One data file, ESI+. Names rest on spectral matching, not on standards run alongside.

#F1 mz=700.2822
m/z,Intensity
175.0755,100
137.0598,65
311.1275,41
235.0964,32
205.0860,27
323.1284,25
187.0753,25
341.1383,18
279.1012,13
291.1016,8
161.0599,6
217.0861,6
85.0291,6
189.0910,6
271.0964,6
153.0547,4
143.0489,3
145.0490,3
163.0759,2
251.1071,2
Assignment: Pinoresinol diglucoside, C32H42O16, [M+NH4]+, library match (level 2). SMILES COc1cc(C2OCC3C(c4ccc(OC5OC(CO)C(O)C(O)C5O)c(OC)c4)OCC23)ccc1OC1OC(CO)C(O)C(O)C1O A positional isomer or stereoisomer could give the same spectrum. Belongs to Lignan glycosides. RT = 3.6 min.
Annotated peaks: 85.0291 = C4H5O2+; 137.0598 = C8H9O2+; 143.0489 = C10H7O+; 153.0547 = C8H9O3+; 175.0755 = C11H11O2+; 187.0753 = C12H11O2+; 189.0910 = C12H13O2+; 205.0860 = C12H13O3+; 217.0861 = C13H13O3+; 235.0964 = C13H15O4+; 271.0964 = C16H15O4+; 291.1016 = C19H15O3+; 311.1275 = C19H19O4+; 323.1284 = C20H19O4+; 341.1383 = C20H21O5+

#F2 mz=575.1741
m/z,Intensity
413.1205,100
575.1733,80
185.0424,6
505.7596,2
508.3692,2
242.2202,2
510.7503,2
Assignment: Ion formula C26H32NaO13+; adduct and structure open. RT = 3.6 min.
Annotated peaks: 185.0424 = C6H10NaO5+; 413.1205 = C20H22NaO8+; 575.1733 = C26H32NaO13+ precursor

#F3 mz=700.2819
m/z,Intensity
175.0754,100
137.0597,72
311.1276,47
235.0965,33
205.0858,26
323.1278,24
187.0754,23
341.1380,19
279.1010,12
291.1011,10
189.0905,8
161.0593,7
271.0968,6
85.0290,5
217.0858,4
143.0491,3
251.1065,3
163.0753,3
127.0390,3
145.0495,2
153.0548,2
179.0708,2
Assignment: Level 2: Pinoresinol diglucoside | C32H42O16 | [M+NH4]+ | COc1cc(C2OCC3C(c4ccc(OC5OC(CO)C(O)C(O)C5O)c(OC)c4)OCC23)ccc1OC1OC(CO)C(O)C(O)C1O Isomers are not excluded. (Lignans, neolignans and related compounds > Lignan glycosides). RT = 3.6 min.
Annotated peaks: 85.0290 = C4H5O2+; 137.0597 = C8H9O2+; 143.0491 = C10H7O+; 153.0548 = C8H9O3+; 175.0754 = C11H11O2+; 187.0754 = C12H11O2+; 189.0905 = C12H13O2+; 205.0858 = C12H13O3+; 217.0858 = C13H13O3+; 235.0965 = C13H15O4+; 271.0968 = C16H15O4+; 291.1011 = C19H15O3+; 311.1276 = C19H19O4+; 323.1278 = C20H19O4+; 341.1380 = C20H21O5+

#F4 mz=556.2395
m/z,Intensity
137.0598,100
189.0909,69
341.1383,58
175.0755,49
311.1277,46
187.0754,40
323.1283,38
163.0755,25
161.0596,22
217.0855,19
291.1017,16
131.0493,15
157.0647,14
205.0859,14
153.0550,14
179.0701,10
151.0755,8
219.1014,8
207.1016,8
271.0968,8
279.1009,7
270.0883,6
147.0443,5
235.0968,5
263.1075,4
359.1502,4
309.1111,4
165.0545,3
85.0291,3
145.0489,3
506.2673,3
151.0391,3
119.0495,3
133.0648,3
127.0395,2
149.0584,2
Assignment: [M+NH4]+ of C26H34O12; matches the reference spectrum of COc1cc(C(O)C2COC(c3ccc(OC4OC(CO)C(O)C(O)C4O)c(OC)c3)C2CO)ccc1O. Regioisomers cannot be ruled out by MS2. Class: Lignan glycosides. RT = 3.6 min.
Annotated peaks: 137.0598 = C8H9O2+; 153.0550 = C8H9O3+; 157.0647 = C11H9O+; 163.0755 = C10H11O2+; 175.0755 = C11H11O2+; 187.0754 = C12H11O2+; 189.0909 = C12H13O2+; 205.0859 = C12H13O3+; 207.1016 = C12H15O3+; 217.0855 = C13H13O3+; 271.0968 = C16H15O4+; 279.1009 = C18H15O3+; 291.1017 = C19H15O3+

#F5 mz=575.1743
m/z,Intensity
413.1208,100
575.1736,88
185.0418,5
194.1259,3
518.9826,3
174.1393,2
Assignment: Ion formula C26H32NaO13+; adduct and structure open. RT = 3.6 min.
Annotated peaks: 185.0418 = C6H10NaO5+; 413.1208 = C20H22NaO8+; 575.1736 = C26H32NaO13+ precursor

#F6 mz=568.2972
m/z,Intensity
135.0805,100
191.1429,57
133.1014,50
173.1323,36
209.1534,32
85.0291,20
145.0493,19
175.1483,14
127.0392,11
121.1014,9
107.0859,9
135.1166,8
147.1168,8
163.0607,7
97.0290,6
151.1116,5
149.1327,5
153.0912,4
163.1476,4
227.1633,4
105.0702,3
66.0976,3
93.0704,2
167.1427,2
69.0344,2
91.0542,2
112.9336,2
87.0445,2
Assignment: Likely formula C25H42O13 ([M+NH4]+, ion C25H46NO13+). RT = 3.6 min.
Annotated peaks: 85.0291 = C4H5O2+; 97.0290 = C5H5O2+; 107.0859 = C8H11+; 121.1014 = C9H13+; 127.0392 = C6H7O3+; 133.1014 = C10H13+; 135.0805 = C9H11O+; 135.1166 = C10H15+; 145.0493 = C6H9O4+; 147.1168 = C11H15+; 149.1327 = C11H17+; 151.1116 = C10H15O+; 153.0912 = C9H13O2+; 163.0607 = C6H11O5+; 173.1323 = C13H17+; 175.1483 = C13H19+; 191.1429 = C13H19O+; 209.1534 = C13H21O2+

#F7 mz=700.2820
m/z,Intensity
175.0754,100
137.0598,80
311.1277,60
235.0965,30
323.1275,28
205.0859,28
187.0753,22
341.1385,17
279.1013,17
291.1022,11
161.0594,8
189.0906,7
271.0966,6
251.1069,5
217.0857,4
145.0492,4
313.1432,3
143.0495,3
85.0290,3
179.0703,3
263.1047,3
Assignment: [M+NH4]+, C32H42O16, COc1cc(C2OCC3C(c4ccc(OC5OC(CO)C(O)C(O)C5O)c(OC)c4)OCC23)ccc1OC1OC(CO)C(O)C(O)C1O, Pinoresinol diglucoside [level 2] Isomers are not excluded. Belongs to Lignans, neolignans and related compounds > Lignan glycosides. RT = 3.6 min.
Annotated peaks: 85.0290 = C4H5O2+; 137.0598 = C8H9O2+; 143.0495 = C10H7O+; 175.0754 = C11H11O2+; 187.0753 = C12H11O2+; 189.0906 = C12H13O2+; 205.0859 = C12H13O3+; 217.0857 = C13H13O3+; 235.0965 = C13H15O4+; 271.0966 = C16H15O4+; 291.1022 = C19H15O3+; 311.1277 = C19H19O4+; 323.1275 = C20H19O4+; 341.1385 = C20H21O5+

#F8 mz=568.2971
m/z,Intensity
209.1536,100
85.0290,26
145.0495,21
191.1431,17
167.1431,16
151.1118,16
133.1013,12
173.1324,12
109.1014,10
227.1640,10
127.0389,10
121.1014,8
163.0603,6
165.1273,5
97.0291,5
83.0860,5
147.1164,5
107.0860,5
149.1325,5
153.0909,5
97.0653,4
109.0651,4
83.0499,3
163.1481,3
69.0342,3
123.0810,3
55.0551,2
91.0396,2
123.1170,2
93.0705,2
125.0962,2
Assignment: Likely formula C25H42O13 ([M+NH4]+, ion C25H46NO13+). RT = 3.6 min.
Annotated peaks: 83.0860 = C6H11+; 85.0290 = C4H5O2+; 97.0291 = C5H5O2+; 107.0860 = C8H11+; 109.1014 = C8H13+; 121.1014 = C9H13+; 127.0389 = C6H7O3+; 133.1013 = C10H13+; 145.0495 = C6H9O4+; 147.1164 = C11H15+; 149.1325 = C11H17+; 151.1118 = C10H15O+; 153.0909 = C9H13O2+; 163.0603 = C6H11O5+; 165.1273 = C11H17O+; 167.1431 = C11H19O+; 173.1324 = C13H17+; 191.1431 = C13H19O+; 209.1536 = C13H21O2+; 227.1640 = C13H23O3+

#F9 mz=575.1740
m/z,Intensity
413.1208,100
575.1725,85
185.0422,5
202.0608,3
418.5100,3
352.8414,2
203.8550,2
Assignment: Likely formula C26H32O13 ([M+Na]+, ion C26H32NaO13+). RT = 3.6 min.
Annotated peaks: 185.0422 = C6H10NaO5+; 413.1208 = C20H22NaO8+; 575.1725 = C26H32NaO13+ precursor

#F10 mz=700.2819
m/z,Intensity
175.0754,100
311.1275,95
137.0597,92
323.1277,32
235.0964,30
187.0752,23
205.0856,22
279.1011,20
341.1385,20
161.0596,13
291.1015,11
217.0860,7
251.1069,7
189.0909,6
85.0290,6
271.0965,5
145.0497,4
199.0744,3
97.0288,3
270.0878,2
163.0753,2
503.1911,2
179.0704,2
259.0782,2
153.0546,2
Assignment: [M+NH4]+ of Pinoresinol diglucoside (C32H42O16); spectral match. COc1cc(C2OCC3C(c4ccc(OC5OC(CO)C(O)C(O)C5O)c(OC)c4)OCC23)ccc1OC1OC(CO)C(O)C(O)C1O A positional isomer or stereoisomer could give the same spectrum. Belongs to Lignans, neolignans and related compounds / Lignan glycosides. RT = 3.7 min.
Annotated peaks: 85.0290 = C4H5O2+; 137.0597 = C8H9O2+; 153.0546 = C8H9O3+; 175.0754 = C11H11O2+; 187.0752 = C12H11O2+; 189.0909 = C12H13O2+; 205.0856 = C12H13O3+; 217.0860 = C13H13O3+; 235.0964 = C13H15O4+; 271.0965 = C16H15O4+; 291.1015 = C19H15O3+; 311.1275 = C19H19O4+; 323.1277 = C20H19O4+; 341.1385 = C20H21O5+

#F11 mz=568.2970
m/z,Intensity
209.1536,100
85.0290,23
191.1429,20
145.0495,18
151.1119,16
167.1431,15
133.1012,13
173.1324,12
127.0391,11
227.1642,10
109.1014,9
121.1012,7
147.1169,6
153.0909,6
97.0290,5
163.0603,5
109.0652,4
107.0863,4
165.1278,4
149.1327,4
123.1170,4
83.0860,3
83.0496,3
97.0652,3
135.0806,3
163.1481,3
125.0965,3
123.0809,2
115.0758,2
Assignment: Likely formula C25H42O13 ([M+NH4]+, ion C25H46NO13+). RT = 3.6 min.
Annotated peaks: 85.0290 = C4H5O2+; 97.0290 = C5H5O2+; 107.0863 = C8H11+; 109.0652 = C7H9O+; 109.1014 = C8H13+; 121.1012 = C9H13+; 127.0391 = C6H7O3+; 133.1012 = C10H13+; 145.0495 = C6H9O4+; 147.1169 = C11H15+; 149.1327 = C11H17+; 151.1119 = C10H15O+; 153.0909 = C9H13O2+; 163.0603 = C6H11O5+; 165.1278 = C11H17O+; 167.1431 = C11H19O+; 173.1324 = C13H17+; 191.1429 = C13H19O+; 209.1536 = C13H21O2+; 227.1642 = C13H23O3+

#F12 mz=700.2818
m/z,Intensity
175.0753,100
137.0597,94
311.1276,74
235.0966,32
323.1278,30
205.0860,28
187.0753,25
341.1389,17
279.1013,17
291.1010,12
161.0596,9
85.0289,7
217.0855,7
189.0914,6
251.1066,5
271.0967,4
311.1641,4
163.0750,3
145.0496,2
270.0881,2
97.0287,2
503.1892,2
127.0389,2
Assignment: C32H42O16, seen as [M+NH4]+. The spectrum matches Pinoresinol diglucoside, COc1cc(C2OCC3C(c4ccc(OC5OC(CO)C(O)C(O)C5O)c(OC)c4)OCC23)ccc1OC1OC(CO)C(O)C(O)C1O (MSI level 2). Isomers are not excluded. (Lignans, neolignans and related compounds / Lignan glycosides). RT = 3.6 min.
Annotated peaks: 85.0289 = C4H5O2+; 137.0597 = C8H9O2+; 175.0753 = C11H11O2+; 187.0753 = C12H11O2+; 189.0914 = C12H13O2+; 205.0860 = C12H13O3+; 217.0855 = C13H13O3+; 235.0966 = C13H15O4+; 271.0967 = C16H15O4+; 291.1010 = C19H15O3+; 311.1276 = C19H19O4+; 323.1278 = C20H19O4+; 341.1389 = C20H21O5+

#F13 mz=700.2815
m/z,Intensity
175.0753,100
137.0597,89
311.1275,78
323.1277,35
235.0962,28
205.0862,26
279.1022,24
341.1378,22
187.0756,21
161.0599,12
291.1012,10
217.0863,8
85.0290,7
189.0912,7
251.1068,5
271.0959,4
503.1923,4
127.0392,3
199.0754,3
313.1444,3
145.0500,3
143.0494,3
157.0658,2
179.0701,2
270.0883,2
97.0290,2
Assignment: Neutral formula C32H42O16 ([M+NH4]+); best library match Pinoresinol diglucoside, SMILES COc1cc(C2OCC3C(c4ccc(OC5OC(CO)C(O)C(O)C5O)c(OC)c4)OCC23)ccc1OC1OC(CO)C(O)C(O)C1O. A positional isomer or stereoisomer could give the same spectrum. (Lignans, neolignans and related compounds > Lignan glycosides). RT = 3.7 min.
Annotated peaks: 85.0290 = C4H5O2+; 137.0597 = C8H9O2+; 143.0494 = C10H7O+; 175.0753 = C11H11O2+; 187.0756 = C12H11O2+; 189.0912 = C12H13O2+; 205.0862 = C12H13O3+; 217.0863 = C13H13O3+; 235.0962 = C13H15O4+; 271.0959 = C16H15O4+; 291.1012 = C19H15O3+; 311.1275 = C19H19O4+; 323.1277 = C20H19O4+; 341.1378 = C20H21O5+

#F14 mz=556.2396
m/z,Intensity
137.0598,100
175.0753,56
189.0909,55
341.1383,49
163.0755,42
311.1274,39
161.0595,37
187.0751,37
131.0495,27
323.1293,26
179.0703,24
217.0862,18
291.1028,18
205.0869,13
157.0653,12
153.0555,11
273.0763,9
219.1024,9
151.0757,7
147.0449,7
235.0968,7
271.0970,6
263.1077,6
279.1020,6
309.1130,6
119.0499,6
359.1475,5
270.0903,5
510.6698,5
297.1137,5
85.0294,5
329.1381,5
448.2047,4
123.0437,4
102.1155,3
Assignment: [M+NH4]+ of C26H34O12; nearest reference COc1cc(C(O)C2COC(c3ccc(OC4OC(CO)C(O)C(O)C4O)c(OC)c3)C2CO)ccc1O, or a close isomer. The isomer COc1ccc(C(OC2OC(CO)C(O)C(O)C2O)C(CO)Oc2ccc(C=CCO)cc2OC)cc1O fits about as well. Compound class: Lignans, neolignans and related compounds / Lignan glycosides. RT = 3.6 min.
Annotated peaks: 137.0598 = C8H9O2+; 153.0555 = C8H9O3+; 157.0653 = C11H9O+; 163.0755 = C10H11O2+; 175.0753 = C11H11O2+; 187.0751 = C12H11O2+; 189.0909 = C12H13O2+; 205.0869 = C12H13O3+; 217.0862 = C13H13O3+; 271.0970 = C16H15O4+; 279.1020 = C18H15O3+; 291.1028 = C19H15O3+

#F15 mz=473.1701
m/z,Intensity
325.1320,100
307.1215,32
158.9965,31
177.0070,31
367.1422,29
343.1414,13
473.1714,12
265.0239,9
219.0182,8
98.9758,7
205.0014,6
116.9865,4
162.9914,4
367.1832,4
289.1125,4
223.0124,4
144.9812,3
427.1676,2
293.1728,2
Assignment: Unassigned. RT = 3.7 min

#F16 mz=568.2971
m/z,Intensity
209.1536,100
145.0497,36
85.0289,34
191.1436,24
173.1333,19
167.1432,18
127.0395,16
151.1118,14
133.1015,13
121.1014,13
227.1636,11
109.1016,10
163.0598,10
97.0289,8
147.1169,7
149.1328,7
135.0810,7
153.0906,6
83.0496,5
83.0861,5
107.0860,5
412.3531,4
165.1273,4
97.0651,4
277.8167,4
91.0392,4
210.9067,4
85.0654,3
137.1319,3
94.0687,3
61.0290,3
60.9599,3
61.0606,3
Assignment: Likely formula C25H42O13 ([M+NH4]+, ion C25H46NO13+). RT = 3.6 min.
Annotated peaks: 83.0496 = C5H7O+; 83.0861 = C6H11+; 85.0289 = C4H5O2+; 97.0289 = C5H5O2+; 97.0651 = C6H9O+; 107.0860 = C8H11+; 109.1016 = C8H13+; 121.1014 = C9H13+; 127.0395 = C6H7O3+; 133.1015 = C10H13+; 135.0810 = C9H11O+; 145.0497 = C6H9O4+; 147.1169 = C11H15+; 149.1328 = C11H17+; 151.1118 = C10H15O+; 153.0906 = C9H13O2+; 163.0598 = C6H11O5+; 165.1273 = C11H17O+; 167.1432 = C11H19O+; 173.1333 = C13H17+; 191.1436 = C13H19O+; 209.1536 = C13H21O2+; 227.1636 = C13H23O3+

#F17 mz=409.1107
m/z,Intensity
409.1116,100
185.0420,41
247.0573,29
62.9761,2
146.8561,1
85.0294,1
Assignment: Likely formula C17H22O10 ([M+Na]+, ion C17H22NaO10+). RT = 3.7 min.
Annotated peaks: 185.0420 = C6H10NaO5+; 247.0573 = C11H12NaO5+; 409.1116 = C17H22NaO10+ precursor
Candidates for C17H22O10 [M+Na]+, with the chance of each: 0.06 Sinapoylhexoside, COc1cc(C=CC(=O)OC2OC(CO)C(O)C(O)C2O)cc(OC)c1O; 0.05 Sinapic acid O-glucoside, COc1cc(C=CC(=O)O)cc(OC)c1OC1OC(CO)C(O)C(O)C1O; 0.89 something else

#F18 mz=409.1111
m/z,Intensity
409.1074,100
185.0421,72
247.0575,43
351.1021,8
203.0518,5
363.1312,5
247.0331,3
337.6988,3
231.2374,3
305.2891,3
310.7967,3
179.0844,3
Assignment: No confident match or formula. RT = 3.6 min

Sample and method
Source: Asplenium musifolium
Mass spectrometer: Orbitrap Fusion
Study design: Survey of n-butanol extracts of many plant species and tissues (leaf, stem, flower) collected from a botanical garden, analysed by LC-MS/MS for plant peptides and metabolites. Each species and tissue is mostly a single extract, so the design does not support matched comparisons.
Material: leaf
Setting: botanical garden, adult live plants
Dataset: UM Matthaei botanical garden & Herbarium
Keywords: Plant peptides
